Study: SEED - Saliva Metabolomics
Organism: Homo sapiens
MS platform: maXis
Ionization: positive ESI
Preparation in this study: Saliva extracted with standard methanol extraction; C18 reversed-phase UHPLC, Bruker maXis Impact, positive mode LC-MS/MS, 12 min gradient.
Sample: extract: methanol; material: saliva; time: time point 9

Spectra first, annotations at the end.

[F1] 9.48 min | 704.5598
big peaks (above 40% of base peak)	563.5410 [C37H71O3+]	184.0738 [C5H15NO4P+]	564.5440
mid-size peaks (10-40%)	339.2904 [C21H39O3+]	565.5489
small peaks (below 10%)	308.2980 [C20H38NO+]	340.2932	355.0703	85.1017 [C6H13+]	701.6641
[F2] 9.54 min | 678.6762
big peaks (above 40% of base peak)	264.2691 [C18H34N+]
mid-size peaks (10-40%)	282.2806 [C18H36NO+]	265.2711	537.5245 [C35H69O3+]	252.2687 [C17H34N+]	538.5229 [C34H68NO3+]
small peaks (below 10%)	660.6692 [C44H86NO2+ (loss of H2O)]	536.5052 [C34H66NO3+]	292.3029 [C20H38N+]	184.0733
[F3] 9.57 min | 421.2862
big peaks (above 40% of base peak)	251.0825 [C15H11N2O2+]
mid-size peaks (10-40%)	350.1998 [C22H26N2O2+•]	252.0861	421.2863 [precursor]	309.1599 [C19H21N2O2+]	308.1526 [C19H20N2O2+•]
small peaks (below 10%)	351.2041
[F4] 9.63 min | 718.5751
big peaks (above 40% of base peak)	184.0739 [C5H15NO4P+]
mid-size peaks (10-40%)	575.5055 [C37H67O4+]	339.2902 [C21H39O3+]	264.2695 [C18H34N+]
small peaks (below 10%)	576.5069	185.0772	282.2798 [C18H36NO+]	718.5739 [precursor]	518.4937 [C34H64NO2+]	340.2944
[F5] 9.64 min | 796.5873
big peaks (above 40% of base peak)	184.0741 [C5H15NO4P+]
mid-size peaks (10-40%)	655.5680 [C43H75O4+]	656.5684	195.0031
small peaks (below 10%)	794.5725	185.0764	146.9828	657.5770	735.4959	207.9996
[F6] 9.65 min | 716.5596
big peaks (above 40% of base peak)	184.0738 [C5H15NO4P+]
mid-size peaks (10-40%)	339.2905 [C21H39O3+]	575.5045 [C37H67O4+]
small peaks (below 10%)	264.2693 [C18H34N+]	576.5106	282.2815 [C18H36NO+]	185.0774	340.2939
[F7] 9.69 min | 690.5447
big peaks (above 40% of base peak)	184.0738 [C5H15NO4P+]
mid-size peaks (10-40%)	327.2905 [C20H39O3+]	264.2682 [C18H34N+]	299.2586 [C18H35O3+]
small peaks (below 10%)	313.2737 [C19H37O3+]	690.5449 [precursor]	185.0780	550.5225 [C35H68NO3+]	328.2931	688.6561
[F8] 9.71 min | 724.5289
big peaks (above 40% of base peak)	337.2744 [C21H37O3+]	361.2747 [C23H37O3+]
mid-size peaks (10-40%)	683.5000 [C39H72O7P+ (loss of C2H3N)]	563.5416 [C37H71O3+]	164.0097	392.2926 [C20H43NO4P+]	184.0735 [C5H15NO4P+]	362.2786	338.2783	364.2623
[F9] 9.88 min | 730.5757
big peaks (above 40% of base peak)	184.0737 [C5H15NO4P+]
mid-size peaks (10-40%)	337.2741 [C21H37O3+]	589.5565 [C39H73O3+]
small peaks (below 10%)	590.5605	185.0764	338.2778	392.2938	727.5446
[F10] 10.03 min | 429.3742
big peaks (above 40% of base peak)	165.0918 [C10H13O2+]
mid-size peaks (10-40%)	429.3711 [precursor]	163.1103	205.1230 [C13H17O2+]	177.0901	191.1058 [C12H15O2+]	149.0973 [C10H13O+]	427.2669	179.1073 [C11H15O2+]	219.1369
[F11] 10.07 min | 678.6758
big peaks (above 40% of base peak)	660.6651 [C44H86NO2+ (loss of H2O)]	264.2692 [C18H34N+]	661.6700
mid-size peaks (10-40%)	282.2800 [C18H36NO+]	266.2843 [C18H36N+]	265.2706	284.2969 [C18H38NO+]	578.5211	678.6737 [precursor]	312.3300
[F12] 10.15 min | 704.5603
big peaks (above 40% of base peak)	563.5416 [C37H71O3+]	564.5437
mid-size peaks (10-40%)	184.0740 [C5H15NO4P+]	339.2904 [C21H39O3+]
small peaks (below 10%)	308.2946 [C20H38NO+]	565.5513	85.1020 [C6H13+]	280.2655 [C18H34NO+]	113.1329 [C8H17+]	262.2540 [C18H32N+]
[F13] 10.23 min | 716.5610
big peaks (above 40% of base peak)	184.0736 [C5H15NO4P+]	339.2903 [C21H39O3+]	497.2796
mid-size peaks (10-40%)	498.2844	340.2937
small peaks (below 10%)	282.2792 [C18H36NO+]	185.0766	378.2770 [C19H41NO4P+]	716.5607 [precursor]	293.2829 [C20H37O+]
[F14] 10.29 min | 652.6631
big peaks (above 40% of base peak)	634.6503 [C42H84NO2+ (loss of H2O)]	635.6514	284.2955 [C18H38NO+]
mid-size peaks (10-40%)	266.2827	368.3903 [C24H50NO+]	649.5441	302.3075 [C18H40NO2+]
small peaks (below 10%)	652.6575 [precursor]	636.6508	267.2897
[F15] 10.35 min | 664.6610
big peaks (above 40% of base peak)	264.2698 [C18H34N+]	250.2538 [C17H32N+]
mid-size peaks (10-40%)	265.2731	282.2824 [C18H36NO+]	278.2839 [C19H36N+]	646.6476 [C43H84NO2+ (loss of H2O)]	252.2689 [C17H34N+]	268.2666 [C17H34NO+]
small peaks (below 10%)	268.2995 [C18H38N+]	251.2555
[F16] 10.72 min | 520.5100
big peaks (above 40% of base peak)	264.2690 [C18H34N+]
mid-size peaks (10-40%)	265.2738	282.2791 [C18H36NO+]	252.2692 [C17H34N+]
small peaks (below 10%)	283.2810	253.2735
[F17] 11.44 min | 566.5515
big peaks (above 40% of base peak)	264.2693 [C18H34N+]
mid-size peaks (10-40%)	282.2801 [C18H36NO+]	265.2736	236.2368 [C16H30N+]	252.2693 [C17H34N+]
small peaks (below 10%)	564.6052	310.3136 [C20H40NO+]	548.5451 [C36H70NO2+ (loss of H2O)]	237.2370	253.2719
[F18] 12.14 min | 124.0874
big peaks (above 40% of base peak)	124.0872 [precursor]
mid-size peaks (10-40%)	83.0607 [C4H7N2+ (loss of C2H3N)]	62.9315
small peaks (below 10%)	122.0984	107.0607 [C6H7N2+ (loss of NH3)]	109.0761	121.0844	105.0447	64.9286
[F19] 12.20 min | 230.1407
big peaks (above 40% of base peak)	230.1398 [precursor]	124.0869 [C6H10N3+]	148.0870 [C8H10N3+ (loss of C4H6N2)]
mid-size peaks (10-40%)	107.0606 [C6H7N2+]	149.0817 [C7H9N4+ (loss of C5H7N)]	118.9668	189.1139 [C10H13N4+ (loss of C2H3N)]	172.0882 [C10H10N3+ (loss of C2H6N2)]
small peaks (below 10%)	128.9624	116.9520

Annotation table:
F1 (704.5598): The ion is C39H79NO7P+. Class: Glycerophospholipids.
F2 (678.6762): Lipid: Cer 18:1;O2/26:0 (C44H87NO3, [M+H]+).
F3 (421.2862): C27H37N2O2+; most likely C27H36N2O2 as [M+H]+. No structure assigned.
Ranked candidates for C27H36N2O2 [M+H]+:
1-(2-ethylhexylamino)-4-(pentylamino)anthracene-9,10-dione, CCCCCNc1ccc(NCC(CC)CCCC)c2c1C(=O)c1ccccc1C2=O 0.10
CCCCCCCCNc1ccc(NCCCCC)c2c1C(=O)c1ccccc1C2=O (in silico) 0.09
CCCCC(CC)CNc1ccc(NCCC(C)C)c2c1C(=O)c1ccccc1C2=O 0.09
other 0.72
F4 (718.5751): [M+H]+ of PC O-32:1, C40H80NO7P (rule-based lipid annotation).
F5 (796.5873): The ion is C45H83NO8P+.
F6 (716.5596): ether phosphatidylcholine; PC O-32:2; C40H78NO7P; [M+H]+. Only the total of carbons and double bonds is known.
F7 (690.5447): [M+H]+ of PC O-30:1, C38H76NO7P (rule-based lipid annotation). Only the total of carbons and double bonds is known.
F8 (724.5289): The ion is C41H75NO7P+.
F9 (730.5757): The ion is C41H81NO7P+.
F10 (429.3742): The ion is C29H49O2+. Class: Prenol lipids.
Ranked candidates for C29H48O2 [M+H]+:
Cc1c(C)c2c(c(C)c1O)CCC(C)(C=CCC(C)CCCC(C)CCCC(C)C)O2 0.26
other 0.74
F11 (678.6758): Head-group and chain ions give ceramide: Cer 18:1;O2/26:0, C44H87NO3, [M+H]+.
F12 (704.5603): The ion is C39H79NO7P+. Class: Glycerophospholipids.
F13 (716.5610): [M+H]+ of PC O-32:2, C40H78NO7P (rule-based lipid annotation).
F14 (652.6631): C42H85NO3, seen as [M+H]+: Cer 42:0;O2.
F15 (664.6610): Cer 43:1;O2, C43H85NO3, [M+H]+; ceramide by its class-specific fragments. Only the total of carbons and double bonds is known.
F16 (520.5100): Lipid: Cer 18:1;O2/16:0 (C34H67NO3, [M+H-H2O]+).
F17 (566.5515): Level 3: Cer 18:1;O2/18:0 | C36H71NO3 | [M+H]+.
F18 (124.0874): The ion is C6H10N3+. Possibly formed in the source.
F19 (230.1407): The ion is C12H16N5+.
